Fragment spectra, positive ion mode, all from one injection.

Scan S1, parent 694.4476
86.0679  87; 89.0608  73; 101.0932  73; 118.9759  80; 137.0940  73; 145.1246  92; 184.0739  130; 188.1474  78; 194.1234  101; 203.1656  71 (C11H23O3+); 229.1808  106 (C13H25O3+); 238.1490  80; 239.1203  113; 247.1705  71 (C16H23O2+); 339.2351  76; 397.2513  83 (C22H38O4P+); 399.1905  78 (C20H32O6P+); 491.3006  125; 517.2969  127 (C26H46O8P+); 576.2662  78; 579.3356  87; 599.8505  80; 620.3654  116 (C34H55NO7P+ (loss of C4H10O)); 670.2902  85; 692.3202  106; 692.4399  113; 692.4741  76; 694.4487  1000 (C38H65NO8P+ precursor)
Call: Lipid: PC 30:6 (C38H64NO8P, [M+H]+). It comes off at 285 s.

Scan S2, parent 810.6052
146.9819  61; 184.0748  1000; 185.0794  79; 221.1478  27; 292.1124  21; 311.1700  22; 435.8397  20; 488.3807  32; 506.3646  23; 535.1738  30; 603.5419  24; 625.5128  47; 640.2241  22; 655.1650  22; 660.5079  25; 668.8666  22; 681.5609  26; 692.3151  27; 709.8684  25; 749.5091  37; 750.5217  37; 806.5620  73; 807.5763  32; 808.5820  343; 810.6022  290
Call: Ion C46H85NO8P+, likely [M+H]+ of C46H84NO8P; structure open. Likely class: Glycerophospholipids. It comes off at 297 s.

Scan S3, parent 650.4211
87.0797  72 (C5H11O+); 149.0954  74 (C10H13O+); 153.0054  64; 160.1430  64; 172.9991  56 (C6H6O4P+); 180.9373  66; 184.0740  68; 200.9916  56; 205.1455  72; 215.1538  95; 253.1385  56; 273.1332  74; 282.1118  56; 321.2437  76 (C20H33O3+); 339.1890  66; 340.9804  78; 341.2602  78; 387.9860  109; 417.1364  58; 431.7969  64; 513.0850  83; 523.1844  66; 524.7209  70; 552.6426  76; 580.5610  66; 590.4946  72; 648.4469  101; 650.4175  1000 (C36H61NO7P+ precursor)
Call: [M+H]+ of PC O-28:7, C36H60NO7P (rule-based lipid annotation). It comes off at 289 s.

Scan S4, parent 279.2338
81.0695  131 (C6H9+); 95.0863  271 (C7H11+); 97.0642  46 (C6H9O+); 107.0896  38; 109.1029  172 (C8H13+); 111.0805  54 (C7H11O+); 115.9706  55; 121.1022  43 (C9H13+); 123.1180  465 (C9H15+); 137.1327  97 (C10H17+); 147.1180  43 (C11H15+); 149.1035  59; 149.1301  55; 165.1611  37; 171.0330  34; 177.1665  41; 181.1248  57; 199.0339  43; 209.1586  115; 210.1398  35; 213.0886  59; 223.1742  87; 224.1915  59; 237.1875  40 (C15H25O2+ (loss of C3H6)); 248.0878  51; 261.2241  41 (C18H29O+ (loss of H2O)); 267.1518  55; 279.2343  1000 (C18H31O2+ precursor)
Call: Composition C18H31O2+; not identified further. It comes off at 302 s.

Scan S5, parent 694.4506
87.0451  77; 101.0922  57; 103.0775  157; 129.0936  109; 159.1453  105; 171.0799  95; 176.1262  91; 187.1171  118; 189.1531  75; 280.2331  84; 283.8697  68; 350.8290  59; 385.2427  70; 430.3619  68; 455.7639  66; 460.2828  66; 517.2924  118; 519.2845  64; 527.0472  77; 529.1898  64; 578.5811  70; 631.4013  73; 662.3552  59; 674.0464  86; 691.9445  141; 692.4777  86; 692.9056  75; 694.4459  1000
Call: Not annotated. It comes off at 284 s.

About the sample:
Organism or sample type: Homo sapiens
MS platform: maXis
Preparation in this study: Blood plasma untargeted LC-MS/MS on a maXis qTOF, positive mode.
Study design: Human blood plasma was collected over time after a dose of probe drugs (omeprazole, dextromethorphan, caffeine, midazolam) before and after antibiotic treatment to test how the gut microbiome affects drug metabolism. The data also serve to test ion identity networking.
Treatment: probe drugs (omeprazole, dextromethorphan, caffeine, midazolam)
Method: LC-MS/MS positive mode maXis
Time: 005 min after dosing
Material: blood plasma
Clinical group: before antibiotics
Title: INN - Drug Metabolism Blood
